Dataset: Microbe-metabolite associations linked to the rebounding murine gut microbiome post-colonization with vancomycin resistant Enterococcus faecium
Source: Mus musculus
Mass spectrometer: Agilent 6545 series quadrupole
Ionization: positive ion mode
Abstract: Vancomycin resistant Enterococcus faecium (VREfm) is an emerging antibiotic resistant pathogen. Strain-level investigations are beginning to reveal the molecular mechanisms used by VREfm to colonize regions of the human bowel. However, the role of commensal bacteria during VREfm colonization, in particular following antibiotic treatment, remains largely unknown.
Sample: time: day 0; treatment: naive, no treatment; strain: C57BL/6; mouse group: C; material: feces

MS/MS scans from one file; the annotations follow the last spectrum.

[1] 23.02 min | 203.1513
203.1502 100 C8H19N4O2+ precursor
116.0705 20 C5H10NO2+
46.0652 12
133.0972 12 C5H13N2O2+
172.1079 12 C7H14N3O2+
88.0866 11 C3H10N3+
70.0651 10 C4H8N+
158.1288 9 C7H16N3O+
71.0609 6 C3H7N2+
115.0856 4 C5H11N2O+
158.0937 3
72.0815 1 C4H10N+
126.1024 1 C6H12N3+
186.1080 1
124.1188 1
63.0623 1
128.1425 1
185.1391 1
[2] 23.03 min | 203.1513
70.0652 100 C4H8N+
116.0704 46 C5H10NO2+
71.0602 45 C3H7N2+
88.0865 30 C3H10N3+
46.0651 21 C2H8N+
158.1288 17 C7H16N3O+
115.0871 6 C5H11N2O+
126.1028 5 C6H12N3+
72.0801 5 C4H10N+
98.0602 2
112.0865 2
62.0612 2
44.0499 2
186.1127 2
158.0901 1
133.0946 1
173.1104 1
127.0867 1
42.0336 1
125.0722 1
84.0810 1
[3] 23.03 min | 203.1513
70.0649 100 C4H8N+
71.0602 52 C3H7N2+
46.0649 15 C2H8N+
43.0542 6 C3H7+
57.0452 6 C2H5N2+
44.0492 5 C2H6N+
88.0867 4
41.0379 3
55.0530 2
72.0811 2
72.0674 2
116.0703 2
68.0481 1
74.0211 1
83.0610 1
53.0385 1
56.0356 1
[4] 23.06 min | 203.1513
70.0651 100 C4H8N+
71.0601 44 C3H7N2+
116.0710 31 C5H10NO2+
88.0868 30 C3H10N3+
46.0649 28 C2H8N+
158.1287 18 C7H16N3O+
115.0854 6
72.0800 4 C4H10N+
203.1485 4 C8H19N4O2+ precursor
112.0860 4
158.0909 3
172.1062 3
133.0971 2
112.1137 2
70.0969 2
185.0903 1
[5] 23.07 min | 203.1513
70.0651 100 C4H8N+
71.0605 33 C3H7N2+
46.0647 12 C2H8N+
44.0494 6 C2H6N+
43.0545 6 C3H7+
57.0447 3
72.0680 2
70.0972 2
55.0537 2
58.0642 2
88.0850 1
53.0385 1
41.0382 1
55.0281 1
68.0493 1
[6] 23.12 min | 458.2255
458.2225 100 C18H36NO12+ precursor
60.0807 31 C3H10N+
398.2019 27 C16H32NO10+
338.1805 21 C14H28NO8+
85.0280 20 C4H5O2+
69.0334 17 C4H5O+
57.0333 16 C3H5O+
153.0544 15 C8H9O3+
97.0287 11 C5H5O2+
127.0384 8 C6H7O3+
73.0291 7 C3H5O2+
99.0445 6 C5H7O2+
81.0329 5 C5H5O+
43.0182 5 C2H3O+
278.1587 4 C12H24NO6+
440.2130 4 C18H34NO11+
109.0293 4
83.0124 4 C4H3O2+
141.0535 4 C7H9O3+
53.0382 4 C4H5+
129.0566 4 C9H7N+•
41.0380 3 C3H5+
58.0657 3 C3H8N+
145.0517 3 C9H7NO+•
115.0371 3
43.0524 3
183.0639 3
399.2041 3
[7] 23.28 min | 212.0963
212.0953 100 C7H18NO4S+ precursor
90.0911 44 C4H12NO+
123.0106 41 C3H7O3S+
72.0804 29 C4H10N+
168.0685 21 C5H14NO3S+
41.0381 16 C3H5+
58.0647 14 C3H8N+
59.0487 10 C3H7O+
45.0331 6 C2H5O+
46.0646 6 C2H8N+
88.0759 5 C4H10NO+
44.0493 2
86.0968 1
89.0600 1
166.0516 1
89.0824 1
130.1233 1
[8] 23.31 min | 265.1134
81.0447 100 C4H5N2+
122.0713 81 C6H8N3+ (*Cc1cnc(C)[nH]c1=N)
42.0334 60 C2H4N+
144.0472 28 C6H10NOS+
113.0293 19
54.0331 15 C3H4N+
80.0497 12 C5H6N+
126.0371 11 C6H8NS+
95.0596 2 C5H7N2+
85.0094 2
52.0181 1 C3H2N+
99.0253 1 C5H7S+
93.0447 1 C5H5N2+
196.9651 1
65.0373 1
42.0576 1
[9] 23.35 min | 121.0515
67.0289 100 C3H3N2+
40.0178 37 C2H2N+
94.0401 29 C4H4N3+
52.0179 19 C3H2N+
121.0511 5 C5H5N4+ precursor
43.0288 3
77.0128 3
42.0334 1
53.0138 1
65.0136 1
[10] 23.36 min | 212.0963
212.0953 100 C7H18NO4S+ precursor
123.0109 41 C3H7O3S+
90.0912 37 C4H12NO+
72.0805 24 C4H10N+
168.0690 17 C5H14NO3S+
41.0383 13 C3H5+
58.0650 11 C3H8N+
59.0487 9 C3H7O+
46.0650 8 C2H8N+
45.0330 5 C2H5O+
88.0759 4 C4H10NO+
70.0645 1
166.0526 1
44.0493 1
130.1214 1
89.0602 1
56.0490 1
[11] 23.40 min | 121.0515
67.0288 100 C3H3N2+
40.0176 38 C2H2N+
94.0395 26 C4H4N3+
52.0177 17 C3H2N+
43.0288 5
121.0502 4 C5H5N4+ precursor
77.0136 3
65.0134 1
66.0214 1
[12] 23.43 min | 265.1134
81.0445 100 C4H5N2+
122.0710 87 C6H8N3+ (*Cc1cnc(C)[nH]c1=N)
42.0335 79 C2H4N+
144.0472 31 C6H10NOS+
113.0299 16
80.0495 15 C5H6N+
54.0332 14 C3H4N+
126.0375 7 C6H8NS+
114.0366 2 C5H8NS+
52.0188 2 C3H2N+
95.0593 2 C5H7N2+
81.0778 2
65.0387 2 C5H5+
122.1129 1
42.0577 1
122.1303 1
[13] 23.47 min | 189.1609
189.1598 100 C9H21N2O2+ precursor
130.0861 72 C6H12NO2+
84.0807 42 C5H10N+
60.0807 40 C3H10N+
144.1385 2
102.0891 1
[14] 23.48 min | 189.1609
84.0807 100 C5H10N+
56.0493 45 C3H6N+
67.0543 28 C5H7+
60.0807 25 C3H10N+ protonated trimethylamine
41.0379 17 C3H5+
42.0338 11 C2H4N+
58.0650 10 C3H8N+ dimethyliminium
55.0542 7 C4H7+
44.0493 6 C2H6N+
45.0571 4
59.0724 4
74.0237 3 C2H4NO2+
57.0701 3 C4H9+
69.0572 3
82.0653 2 C5H8N+
43.0406 2
65.0378 2 C5H5+
68.0489 1
84.1149 1
69.0651 1
70.0658 1
[15] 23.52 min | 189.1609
189.1596 100 C9H21N2O2+ precursor
130.0860 84 C6H12NO2+
60.0805 46 C3H10N+
84.0807 38 C5H10N+
144.1369 3
[16] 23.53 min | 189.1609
84.0807 100 C5H10N+
60.0807 19 C3H10N+ protonated trimethylamine
130.0863 14 C6H12NO2+
144.1387 3 C8H18NO+
67.0539 3 C5H7+
85.0648 2 C5H9O+
74.0240 2 C2H4NO2+
189.1588 1 C9H21N2O2+ precursor
[17] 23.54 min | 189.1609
84.0807 100 C5H10N+
56.0493 50 C3H6N+
67.0540 25 C5H7+
60.0807 21 C3H10N+ protonated trimethylamine
41.0381 14 C3H5+
45.0571 12
58.0652 9 C3H8N+ dimethyliminium
42.0337 8 C2H4N+
55.0541 6 C4H7+
59.0725 5
44.0497 5 C2H6N+
57.0696 4 C4H9+
74.0231 3 C2H4NO2+
43.0179 3
43.0412 3
70.0647 2
69.0569 2
65.0391 2 C5H5+
85.0643 2 C5H9O+
68.0500 2
84.1151 2
54.0328 1
43.0523 1
82.0643 1 C5H8N+
[18] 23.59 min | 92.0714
56.0492 100 C3H6N+
44.0488 25 C2H6N+
57.0341 20 C3H5O+
92.0719 12
65.0132 4
45.0331 2
65.0238 1
56.0881 1
75.0399 1
[19] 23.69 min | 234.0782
234.0767 100 C7H17NNaO4S+ precursor
144.9930 61 C3H6NaO3S+
112.0731 14 C4H11NNaO+
116.0711 1
163.1064 1
42.0346 1
121.0509 1
170.0797 1
217.1562 1
145.0376 1
198.1107 1
97.0651 1
216.1237 1
102.0648 1
[20] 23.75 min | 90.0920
72.0806 100 C4H10N+
55.0540 66 C4H7+
90.0910 53 C4H12NO+ precursor
73.0648 36 C4H9O+
43.0534 8 C3H7+
45.0320 8
44.0497 7 C2H6N+
73.0832 6
43.0178 2
41.0361 1
[21] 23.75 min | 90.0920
55.0543 100 C4H7+
72.0803 69 C4H10N+
45.0331 65 C2H5O+
42.0334 29 C2H4N+
43.0542 26 C3H7+
46.0656 23 C2H8N+
70.0641 18
53.0379 16
57.0573 15
56.0486 12 C3H6N+
44.0489 11 C2H6N+
43.0179 9 C2H3O+
90.0909 7 C4H12NO+ precursor
73.0635 5
45.0549 5
41.0392 4 C3H5+
58.0416 3
56.0633 1
45.0684 1
[22] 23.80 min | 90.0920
72.0807 100 C4H10N+
90.0911 81 C4H12NO+ precursor
55.0542 64 C4H7+
73.0644 54 C4H9O+
44.0496 15 C2H6N+
73.0826 14
45.0333 13 C2H5O+
57.0554 7
46.0639 5
56.0562 3
70.0641 2
42.0327 2
56.0476 1
55.0828 1

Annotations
1 (203.1513): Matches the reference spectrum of Symmetric dimethylarginine. Formula C8H18N4O2, ion [M+H]+, structure CN=C(NC)NCCCC(N)C(=O)O. Could also be N,N-dimethylarginine (CN(C)C(=N)NCCCC(N)C(=O)O). Compound class: Carboxylic acids and derivatives.
2 (203.1513): Likely formula C8H18N4O2 ([M+H]+, ion C8H19N4O2+). Likely class: Carboxylic acids and derivatives.
3 (203.1513): Likely formula C8H18N4O2 ([M+H]+, ion C8H19N4O2+). Likely class: Carboxylic acids and derivatives.
Candidates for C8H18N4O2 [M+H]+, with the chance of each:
- CN(C)NC=NC(CCCN)C(=O)O: 0.07
- N,N-dimethylarginine, [H]N=C(NCCCC(N)C(=O)O)N(C)C: 0.05
- something else: 0.88
4 (203.1513): Likely formula C8H18N4O2 ([M+H]+, ion C8H19N4O2+). Likely class: Carboxylic acids and derivatives. Confidence 0.99.
5 (203.1513): Likely formula C8H18N4O2 ([M+H]+, ion C8H19N4O2+). Likely class: Carboxylic acids and derivatives.
Candidates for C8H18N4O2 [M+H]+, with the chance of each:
- CN(C)NC=NC(CCCN)C(=O)O: 0.07
- N,N-dimethylarginine, [H]N=C(NCCCC(N)C(=O)O)N(C)C: 0.05
- something else: 0.88
6 (458.2255): Formula only (level 4): ion C18H36NO12+; adduct uncertain.
7 (212.0963): The ion is C7H18NO4S+. Likely class: Organic sulfonic acids and derivatives.
8 (265.1134): Putatively Thiamine (C12H17N4OS, [M]+): Cc1ncc(C[n+]2csc(CCO)c2C)c(=N)[nH]1. (Organoheterocyclic compounds / Diazines)
9 (121.0515): Level 2: Purine | C5H4N4 | [M+H]+ | c1ncc2nc[nH]c2n1. Class: Organoheterocyclic compounds / Imidazopyrimidines.
10 (212.0963): The ion is C7H18NO4S+. Likely class: Organic sulfonic acids and derivatives. Confidence 1.00.
11 (121.0515): Purine, C5H4N4, [M+H]+, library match (level 2). SMILES c1ncc2nc[nH]c2n1. Belongs to Organoheterocyclic compounds > Imidazopyrimidines.
12 (265.1134): [M]+, C12H17N4OS, c1(C)ncc(C[n+]2csc(CCO)c2C)c(=N)[nH]1, Thiamine [level 2]. Class: Organoheterocyclic compounds / Diazines.
13 (189.1609): The ion is C9H21N2O2+. Likely class: Carboxylic acids and derivatives.
14 (189.1609): Nepsilon,nepsilon,nepsilon-trimethyllysine, C9H20N2O2, [M+H]+, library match (level 2). SMILES C(N)(CCCC[N+](C)(C)C)C(=O)[O-]. Belongs to Organic acids and derivatives > Carboxylic acids and derivatives.
15 (189.1609): The ion is C9H21N2O2+. Likely class: Carboxylic acids and derivatives. Confidence 1.00.
16 (189.1609): C9H20N2O2, seen as [M+H]+. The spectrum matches Nepsilon,nepsilon,nepsilon-trimethyllysine, C[N+](C)(C)CCCCC(N)C(=O)[O-] (MSI level 2). (Organic acids and derivatives / Carboxylic acids and derivatives)
17 (189.1609): [M+H]+ of Nepsilon,nepsilon,nepsilon-trimethyllysine (C9H20N2O2); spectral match. C[N+](C)(C)CCCCC(N)C(=O)[O-]. (Carboxylic acids and derivatives)
18 (92.0714): Likely formula C3H9NO2 ([M+H]+, ion C3H10NO2+). Likely class: Organooxygen compounds. Confidence 0.97.
Candidates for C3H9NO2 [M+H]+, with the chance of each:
- Serinol, NC(CO)CO: 0.26
- 3-aminopropane-1,2-diol, NCC(O)CO: 0.26
- 2-aminopropane-1,1-diol, CC(N)C(O)O: 0.04
- something else: 0.44
19 (234.0782): Likely formula C7H17NO4S ([M+Na]+, ion C7H17NNaO4S+). Likely class: Organic sulfonic acids and derivatives. Confidence 0.95.
Candidates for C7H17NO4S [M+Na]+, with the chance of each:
- C[N+](C)(CCO)CCCS(=O)(=O)[O-]: 0.46
- something else: 0.54
20 (90.0920): The ion is C4H12NO+. May be an in-source fragment. Confidence 1.00.
21 (90.0920): The ion is C4H12NO+. May be an in-source fragment. Confidence 1.00.
22 (90.0920): The ion is C4H12NO+. May be an in-source fragment. Confidence 1.00.
